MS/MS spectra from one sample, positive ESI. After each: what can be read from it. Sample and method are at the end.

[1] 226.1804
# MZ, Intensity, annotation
81.070, 30, C6H9+
83.086, 29, C6H11+
95.086, 25, C7H11+
97.101, 21, C7H13+
107.086, 19, C8H11+
121.101, 17, C9H13+
163.148, 36, C12H19+ loss of CH5NO2
180.175, 70, C12H22N+ loss of CH2O2
181.159, 13, C12H21O+ loss of CH3NO
226.180, 100, precursor
Call: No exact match. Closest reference: FA 13:1;O2 ([M+H-H2O]+ 227.1642), shifted by -0.9840 (+HN -O). Ion formula C13H24NO2+. Likely change: O replaced by NH (such as acid to amide). The link is tentative. Eluted at 4.3 min.

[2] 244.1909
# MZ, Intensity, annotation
81.070, 11, C6H9+
83.086, 8, C6H11+
107.086, 8, C8H11+
121.101, 4, C9H13+
163.148, 16, C12H19+ loss of CH7NO3
180.175, 25, C12H22N+ loss of CH2O2 + H2O
181.159, 9, C12H21O+ loss of CH5NO2
198.186, 8, C12H24NO+ loss of CH2O2
226.180, 100, C13H24NO2+ loss of H2O
Call: Likely formula C13H25NO3 ([M+H]+, ion C13H26NO3+). Eluted at 4.3 min.
Ranked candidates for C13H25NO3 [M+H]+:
  13-amino-13-oxotridecanoic acid, NC(=O)CCCCCCCCCCCC(=O)O (in silico) (0.21)
  none of these (0.79)

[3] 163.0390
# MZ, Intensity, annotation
79.054, 2, C6H7+ loss of C3O3
95.049, 1, 
105.034, 1, C7H5O+ loss of C2H2O2
106.065, 1, 
113.964, 3, 
131.974, 2, 
132.081, 2, 
133.028, 15, C8H5O2+ loss of CH2O
135.044, 13, C8H7O2+ loss of CO
163.039, 100, precursor
Call: Likely formula C9H6O3 ([M+H]+, ion C9H7O3+). Eluted at 4.5 min.
Ranked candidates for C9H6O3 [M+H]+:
  4-Methylphthalic anhydride, Cc1ccc2c(c1)C(=O)OC2=O (0.08)
  isochromene-1,4-dione, O=C1COC(=O)c2ccccc21 (0.08)
  3-Methylphthalic anhydride, Cc1cccc2c1C(=O)OC2=O (0.06)
  none of these (0.78)

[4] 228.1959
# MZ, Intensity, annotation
67.054, 17, C5H7+
69.070, 17, C5H9+
81.070, 18, C6H9+
83.086, 31, C6H11+
84.960, 20, 
95.086, 100, C7H11+
109.101, 29, C8H13+
115.075, 17, C6H11O2+
175.148, 24, C13H19+ loss of 2 H2O + NH3
228.198, 17, precursor
Call: Ion formula C13H26NO2+; adduct and structure open. Eluted at 4.6 min.

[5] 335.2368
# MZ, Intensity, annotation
95.086, 5, C7H11+
183.117, 6, C14H15+
209.133, 62, C16H17+
225.164, 5, C17H21+
227.143, 40, C16H19O+
235.149, 7, C18H19+
253.159, 22, C18H21O+ loss of C6H10
317.227, 38, C24H29+ loss of H2O
318.231, 5, 
335.237, 100, precursor
Call: Ion formula probably C24H31O+. Eluted at 4.6 min.

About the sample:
MS platform: Q Exactive
Run type: standard
Method: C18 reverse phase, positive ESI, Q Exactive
Data set: ONR Primary Bile acids
Tags: GNPS, Metabolomics, Bile acids
Repository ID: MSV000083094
